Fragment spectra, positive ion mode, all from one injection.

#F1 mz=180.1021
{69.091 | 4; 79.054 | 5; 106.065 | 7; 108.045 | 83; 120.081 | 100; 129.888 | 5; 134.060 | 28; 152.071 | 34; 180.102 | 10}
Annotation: Peaks explained: 152.071 C8H10NO2+, 134.060 C8H8NO+, 120.081 C8H10N+, 108.045 C6H6NO+, 106.065 C7H8N+, 79.054 C6H7+. Ion C10H14NO2+, likely [M+H]+ of C10H13NO2; structure open. Retention 1.3 min.
Ranked candidates for C10H13NO2 [M+H]+: N-[4-(2-hydroxyethyl)phenyl]acetamide, CC(=O)Nc1ccc(CCO)cc1 (6%); Methyl l-phenylalaninate, COC(=O)C(N)Cc1ccccc1 (4%); something else (90%)

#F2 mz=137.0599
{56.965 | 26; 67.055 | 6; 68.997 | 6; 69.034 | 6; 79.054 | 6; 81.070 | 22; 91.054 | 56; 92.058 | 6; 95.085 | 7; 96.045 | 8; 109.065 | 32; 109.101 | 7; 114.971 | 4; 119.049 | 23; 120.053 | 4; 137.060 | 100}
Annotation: Assigned ions: 119.049 C8H7O+, 109.065 C7H9O+, 91.054 C7H7+. Composition C8H9O2+; not identified further. Retention 1.2 min.

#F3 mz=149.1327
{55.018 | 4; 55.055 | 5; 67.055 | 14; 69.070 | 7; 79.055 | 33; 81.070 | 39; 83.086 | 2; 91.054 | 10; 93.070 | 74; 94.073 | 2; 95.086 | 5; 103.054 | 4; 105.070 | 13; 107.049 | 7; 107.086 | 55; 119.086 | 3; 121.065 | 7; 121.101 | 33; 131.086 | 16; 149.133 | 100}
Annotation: Peaks explained: 121.101 C9H13+, 107.086 C8H11+, 93.070 C7H9+, 81.070 C6H9+, 79.055 C6H7+, 67.055 C5H7+. Composition C11H17+; not identified further. Retention 2.7 min.

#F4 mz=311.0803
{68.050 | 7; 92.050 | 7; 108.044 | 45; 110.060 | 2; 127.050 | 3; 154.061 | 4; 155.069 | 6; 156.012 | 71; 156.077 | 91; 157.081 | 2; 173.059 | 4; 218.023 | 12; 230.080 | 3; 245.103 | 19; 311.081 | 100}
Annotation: Fragments: 245.103 C12H13N4O2+, 156.077 C6H10N3O2+, 156.012 C6H6NO2S+, 108.044 C6H6NO+. [M+H]+, C12H14N4O4S, COc1cc(NS(=O)(=O)c2ccc(N)cc2)nc(OC)n1, Sulfadimethoxine [level 2] Regioisomers cannot be ruled out by MS2. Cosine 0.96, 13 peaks. Retention 3.6 min.

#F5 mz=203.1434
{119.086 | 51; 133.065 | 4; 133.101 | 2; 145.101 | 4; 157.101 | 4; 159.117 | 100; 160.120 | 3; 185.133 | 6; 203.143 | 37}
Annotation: Fragment formulas: 185.133 C14H17+, 159.117 C12H15+, 157.101 C12H13+, 133.065 C9H9O+, 119.086 C9H11+. Composition C14H19O+; not identified further. Retention 3.0 min.

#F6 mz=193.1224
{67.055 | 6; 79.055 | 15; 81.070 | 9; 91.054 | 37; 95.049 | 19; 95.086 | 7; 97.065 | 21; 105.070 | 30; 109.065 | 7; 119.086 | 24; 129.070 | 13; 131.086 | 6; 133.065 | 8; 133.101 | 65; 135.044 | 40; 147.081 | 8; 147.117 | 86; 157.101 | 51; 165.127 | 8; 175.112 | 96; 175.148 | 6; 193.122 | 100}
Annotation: Composition C12H17O2+; not identified further. Retention 4.1 min.

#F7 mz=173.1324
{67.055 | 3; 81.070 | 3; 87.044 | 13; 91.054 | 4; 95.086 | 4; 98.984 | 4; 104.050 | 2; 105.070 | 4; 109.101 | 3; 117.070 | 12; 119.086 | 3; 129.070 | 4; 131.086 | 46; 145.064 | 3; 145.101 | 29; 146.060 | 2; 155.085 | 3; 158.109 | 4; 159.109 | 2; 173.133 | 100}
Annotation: Peaks explained: 145.101 C11H13+, 131.086 C10H11+. Composition C13H17+; not identified further. Retention 3.9 min.

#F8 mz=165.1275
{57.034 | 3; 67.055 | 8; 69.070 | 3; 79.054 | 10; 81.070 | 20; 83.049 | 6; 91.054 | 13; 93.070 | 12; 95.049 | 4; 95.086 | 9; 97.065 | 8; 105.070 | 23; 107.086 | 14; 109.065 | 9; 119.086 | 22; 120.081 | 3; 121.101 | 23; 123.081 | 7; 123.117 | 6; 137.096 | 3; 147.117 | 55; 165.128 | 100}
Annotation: Peaks explained: 147.117 C11H15+, 121.101 C9H13+, 105.070 C8H9+. Ion C11H17O+, likely [M+H]+ of C11H16O; structure open. Retention 4.0 min.
Ranked candidates for C11H16O [M+H]+: bicyclo[5.3.1]undec-7-en-2-one, O=C1CCCCC2=CCCC1C2 (10%); something else (90%)

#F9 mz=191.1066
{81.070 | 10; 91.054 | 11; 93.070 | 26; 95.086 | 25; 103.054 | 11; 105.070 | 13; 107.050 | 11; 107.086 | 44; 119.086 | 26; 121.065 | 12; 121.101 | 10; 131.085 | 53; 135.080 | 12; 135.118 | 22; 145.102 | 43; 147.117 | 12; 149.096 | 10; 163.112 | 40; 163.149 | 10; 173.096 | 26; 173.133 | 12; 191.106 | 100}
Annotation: Assigned ions: 163.112 C11H15O+, 145.102 C11H13+, 131.085 C10H11+, 107.086 C8H11+. Composition C12H15O2+; not identified further. Retention 3.6 min.

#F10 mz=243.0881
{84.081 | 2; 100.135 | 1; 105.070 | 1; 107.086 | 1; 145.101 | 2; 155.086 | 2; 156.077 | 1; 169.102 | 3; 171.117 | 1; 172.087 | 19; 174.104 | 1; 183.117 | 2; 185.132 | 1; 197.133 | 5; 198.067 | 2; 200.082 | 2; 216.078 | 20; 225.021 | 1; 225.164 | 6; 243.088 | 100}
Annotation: Peaks explained: 216.078 C11H10N3O2+, 198.067 C11H8N3O+, 172.087 C10H10N3+. Best structure, with high confidence: lumichrome, Cc1cc2nc3[nH]c(=O)[nH]c(=O)c3nc2cc1C (C12H10N4O2, [M+H]+). Retention 3.2 min.
Ranked candidates for C12H10N4O2 [M+H]+: lumichrome, Cc1cc2nc3[nH]c(=O)[nH]c(=O)c3nc2cc1C (91%); something else (9%)

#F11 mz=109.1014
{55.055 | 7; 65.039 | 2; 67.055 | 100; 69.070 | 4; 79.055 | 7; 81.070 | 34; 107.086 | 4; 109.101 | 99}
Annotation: Fragments: 81.070 C6H9+, 79.055 C6H7+, 69.070 C5H9+, 67.055 C5H7+, 55.055 C4H7+. Composition C8H13+; not identified further. Retention 3.2 min.

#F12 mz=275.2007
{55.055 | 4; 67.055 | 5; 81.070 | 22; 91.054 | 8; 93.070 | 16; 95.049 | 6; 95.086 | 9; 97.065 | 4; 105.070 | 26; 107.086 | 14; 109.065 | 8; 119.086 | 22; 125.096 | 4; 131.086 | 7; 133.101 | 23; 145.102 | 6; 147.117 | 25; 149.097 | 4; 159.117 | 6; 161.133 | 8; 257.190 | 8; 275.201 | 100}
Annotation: Composition C18H27O2+; not identified further. Class: Fatty Acyls. Retention 3.5 min.

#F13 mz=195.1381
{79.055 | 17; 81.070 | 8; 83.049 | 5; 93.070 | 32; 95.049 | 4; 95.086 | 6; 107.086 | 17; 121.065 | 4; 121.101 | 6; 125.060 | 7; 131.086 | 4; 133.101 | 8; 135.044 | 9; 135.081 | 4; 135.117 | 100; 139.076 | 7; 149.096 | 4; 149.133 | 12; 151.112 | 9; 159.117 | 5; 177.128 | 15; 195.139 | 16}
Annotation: Assigned ions: 135.117 C10H15+, 107.086 C8H11+, 93.070 C7H9+. Composition C12H19O2+; not identified further. Retention 2.7 min.

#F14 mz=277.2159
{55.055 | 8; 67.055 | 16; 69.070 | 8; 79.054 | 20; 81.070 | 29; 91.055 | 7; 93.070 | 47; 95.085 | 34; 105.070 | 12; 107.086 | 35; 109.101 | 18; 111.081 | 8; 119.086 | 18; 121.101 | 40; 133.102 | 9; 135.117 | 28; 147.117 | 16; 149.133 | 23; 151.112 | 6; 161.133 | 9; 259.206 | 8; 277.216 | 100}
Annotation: Fragment formulas: 135.117 C10H15+, 121.101 C9H13+, 107.086 C8H11+, 95.085 C7H11+, 93.070 C7H9+, 81.070 C6H9+. Composition C18H29O2+; not identified further. Retention 4.0 min.

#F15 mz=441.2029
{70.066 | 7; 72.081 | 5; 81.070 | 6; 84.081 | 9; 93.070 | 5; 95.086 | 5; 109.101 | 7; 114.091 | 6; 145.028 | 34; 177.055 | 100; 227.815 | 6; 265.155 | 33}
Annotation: Assigned ions: 177.055 C10H9O3+, 145.028 C9H5O2+. Best structure, with high confidence: Diferuloyl putrescine, COc1cc(C=CC(=O)NCCCCNC(=O)C=Cc2ccc(O)c(OC)c2)ccc1O (C24H28N2O6, [M+H]+). Retention 3.7 min.
Ranked candidates for C24H28N2O6 [M+H]+: Diferuloyl putrescine, COc1cc(C=CC(=O)NCCCCNC(=O)C=Cc2ccc(O)c(OC)c2)ccc1O (92%); something else (8%)

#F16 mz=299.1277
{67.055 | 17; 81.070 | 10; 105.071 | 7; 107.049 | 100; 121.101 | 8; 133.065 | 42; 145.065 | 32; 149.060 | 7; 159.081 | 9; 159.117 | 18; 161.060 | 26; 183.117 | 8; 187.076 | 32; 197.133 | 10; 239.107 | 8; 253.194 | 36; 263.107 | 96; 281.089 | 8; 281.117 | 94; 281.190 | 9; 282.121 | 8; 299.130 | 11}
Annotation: Fragment formulas: 263.107 C18H15O2+, 107.049 C7H7O+. Level 3: C18H18O4 | [M+H]+ | Enterolactone or isomer | O=C1OCC(Cc2cccc(O)c2)C1Cc1cccc(O)c1. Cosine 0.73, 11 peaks. Retention 3.3 min.

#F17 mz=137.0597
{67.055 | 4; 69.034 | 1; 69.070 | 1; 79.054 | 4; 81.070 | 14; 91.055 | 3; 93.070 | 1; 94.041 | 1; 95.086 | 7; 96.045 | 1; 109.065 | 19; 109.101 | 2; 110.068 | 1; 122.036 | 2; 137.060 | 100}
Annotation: Fragment formulas: 109.065 C7H9O+, 81.070 C6H9+. Composition C8H9O2+; not identified further. Retention 3.9 min.

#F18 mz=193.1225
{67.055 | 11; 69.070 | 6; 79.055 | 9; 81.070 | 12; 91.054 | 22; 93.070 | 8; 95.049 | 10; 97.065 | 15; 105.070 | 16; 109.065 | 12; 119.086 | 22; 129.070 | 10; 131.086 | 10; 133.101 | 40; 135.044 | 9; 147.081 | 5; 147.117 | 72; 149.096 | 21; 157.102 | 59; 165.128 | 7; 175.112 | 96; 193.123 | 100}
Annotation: Assigned ions: 175.112 C12H15O+, 157.102 C12H13+, 147.117 C11H15+, 133.101 C10H13+. Composition C12H17O2+; not identified further. Retention 3.4 min.

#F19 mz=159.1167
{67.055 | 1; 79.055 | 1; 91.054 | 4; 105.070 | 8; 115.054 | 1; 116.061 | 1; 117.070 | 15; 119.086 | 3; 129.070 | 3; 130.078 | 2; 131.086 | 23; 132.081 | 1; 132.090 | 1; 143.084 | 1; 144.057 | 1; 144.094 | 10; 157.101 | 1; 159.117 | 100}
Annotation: Assigned ions: 131.086 C10H11+, 117.070 C9H9+, 105.070 C8H9+. Composition C12H15+; not identified further. Retention 3.6 min.

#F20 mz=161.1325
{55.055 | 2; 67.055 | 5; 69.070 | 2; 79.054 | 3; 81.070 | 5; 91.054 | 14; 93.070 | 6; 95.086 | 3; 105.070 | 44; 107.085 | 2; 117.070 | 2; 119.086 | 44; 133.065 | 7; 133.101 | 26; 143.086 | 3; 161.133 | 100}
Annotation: Main product ions: 119.086 C9H11+, 105.070 C8H9+. Composition C12H17+; not identified further. Retention 4.2 min.

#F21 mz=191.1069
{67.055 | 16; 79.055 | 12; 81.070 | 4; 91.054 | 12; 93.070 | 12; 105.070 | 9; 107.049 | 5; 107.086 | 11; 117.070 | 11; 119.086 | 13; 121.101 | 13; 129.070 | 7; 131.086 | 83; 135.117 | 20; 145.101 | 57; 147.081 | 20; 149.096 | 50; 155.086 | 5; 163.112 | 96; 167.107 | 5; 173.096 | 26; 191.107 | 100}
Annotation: Composition C12H15O2+; not identified further. Retention 2.7 min.

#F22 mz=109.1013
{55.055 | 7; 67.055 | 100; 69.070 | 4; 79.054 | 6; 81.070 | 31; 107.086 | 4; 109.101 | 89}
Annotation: Assigned ions: 81.070 C6H9+, 79.054 C6H7+, 67.055 C5H7+, 55.055 C4H7+. Composition C8H13+; not identified further. Retention 2.6 min.

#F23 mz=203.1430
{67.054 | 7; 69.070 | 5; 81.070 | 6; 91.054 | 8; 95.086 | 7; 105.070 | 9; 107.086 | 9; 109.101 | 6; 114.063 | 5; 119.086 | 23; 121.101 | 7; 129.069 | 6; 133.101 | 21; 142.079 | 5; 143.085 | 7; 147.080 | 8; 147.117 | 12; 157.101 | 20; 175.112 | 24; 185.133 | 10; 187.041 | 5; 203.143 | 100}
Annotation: Fragment formulas: 175.112 C12H15O+, 157.101 C12H13+, 133.101 C10H13+, 119.086 C9H11+. Composition C14H19O+; not identified further. Retention 4.2 min.

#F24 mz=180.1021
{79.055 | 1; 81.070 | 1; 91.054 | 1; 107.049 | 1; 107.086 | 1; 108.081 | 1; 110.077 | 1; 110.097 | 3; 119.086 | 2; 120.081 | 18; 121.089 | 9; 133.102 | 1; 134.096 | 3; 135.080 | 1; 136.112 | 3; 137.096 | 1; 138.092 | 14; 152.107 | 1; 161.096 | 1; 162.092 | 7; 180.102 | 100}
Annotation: Fragments: 162.092 C10H12NO+, 138.092 C8H12NO+, 120.081 C8H10N+. Composition C10H14NO2+; not identified further. Retention 3.4 min.

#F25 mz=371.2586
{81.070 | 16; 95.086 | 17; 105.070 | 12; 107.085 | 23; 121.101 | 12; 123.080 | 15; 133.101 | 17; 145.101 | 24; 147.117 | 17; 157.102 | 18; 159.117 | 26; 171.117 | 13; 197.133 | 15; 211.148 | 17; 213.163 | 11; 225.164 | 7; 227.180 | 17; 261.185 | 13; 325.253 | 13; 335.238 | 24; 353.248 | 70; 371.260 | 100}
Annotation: Fragments: 353.248 C24H33O2+, 335.238 C24H31O+, 159.117 C12H15+, 145.101 C11H13+. Composition C24H35O3+; not identified further. Possibly formed in the source. Retention 4.2 min.

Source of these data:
Sample origin: Mus musculus
Mass spectrometer: Q Exactive
Material: feces
Method: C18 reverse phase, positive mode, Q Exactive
Strain: C57BL/6N
Latitude and longitude as deposited: 40.10 N, 107.25 W
Setting: chronic disruption of rhythms
Time: day 62
Social defeat: SHC
Treatment: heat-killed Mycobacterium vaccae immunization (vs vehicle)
Data set: ONR Primary - Stool
Repository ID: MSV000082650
